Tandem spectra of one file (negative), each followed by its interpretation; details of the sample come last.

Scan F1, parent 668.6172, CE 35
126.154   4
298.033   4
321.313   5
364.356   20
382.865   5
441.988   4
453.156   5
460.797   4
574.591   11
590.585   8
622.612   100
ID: Main product ions: 622.612 C40H80NO3-, 590.585 C39H76NO2-, 574.591 C39H76NO-, 364.356 C24H46NO-. Ion formula C41H82NO5-; adduct and structure open. Class: Sphingolipids. (p = 1.00). Elutes at 609 s.

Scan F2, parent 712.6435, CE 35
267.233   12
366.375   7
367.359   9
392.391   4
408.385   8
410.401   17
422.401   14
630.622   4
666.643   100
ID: Likely formula C42H85NO4 ([M+HCOO]-, ion C43H86NO6-). Class: Sphingolipids. (p = 0.95). Elutes at 608 s.

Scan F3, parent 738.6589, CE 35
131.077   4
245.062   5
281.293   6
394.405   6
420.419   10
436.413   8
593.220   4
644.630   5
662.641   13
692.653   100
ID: Fragments: 692.653 C44H86NO4-, 662.641 C43H84NO3-, 420.419 C28H54NO-. Ion formula C45H88NO6-; adduct and structure open. Class: Sphingolipids. (p = 1.00). Elutes at 606 s.

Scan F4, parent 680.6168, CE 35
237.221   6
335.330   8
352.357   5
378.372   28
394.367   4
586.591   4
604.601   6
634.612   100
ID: Ion formula C42H82NO5-; adduct and structure open. Class: Sphingolipids. (p = 1.00). Elutes at 610 s.

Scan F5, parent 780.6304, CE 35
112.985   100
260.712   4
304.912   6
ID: Ion formula C44H87NNaO8-; adduct and structure open. Another ion of the same compound would help confirm this. (p = 0.98). Elutes at 609 s.

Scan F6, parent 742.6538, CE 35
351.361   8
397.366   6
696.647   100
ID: Ion formula C44H88NO7-; adduct and structure open. Class: Sphingolipids. (p = 1.00). Elutes at 609 s.

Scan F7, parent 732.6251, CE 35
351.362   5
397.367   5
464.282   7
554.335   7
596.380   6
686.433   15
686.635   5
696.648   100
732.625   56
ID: Likely formula C43H87NO5 ([M+Cl]-, ion C43H87ClNO5-). Class: Sphingolipids. (p = 0.94). Elutes at 610 s.

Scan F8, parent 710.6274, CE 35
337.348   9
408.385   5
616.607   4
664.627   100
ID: Fragments: 664.627 C42H82NO4-, 616.607 C41H78NO2-, 408.385 C26H50NO2-, 337.348 C23H45O-. Ion formula C43H84NO6-; adduct and structure open. (p = 1.00). Elutes at 609 s.

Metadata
Sample origin: Homo sapiens
Mass spectrometer: Obitrap ID-X Tribrid
Decomposition stage: Skeletonised
Material: tibial bone
Method: HILIC, negative ESI, metabolomics
Time: 834 days post-mortem
Clinical group: deceased body donor
Dataset: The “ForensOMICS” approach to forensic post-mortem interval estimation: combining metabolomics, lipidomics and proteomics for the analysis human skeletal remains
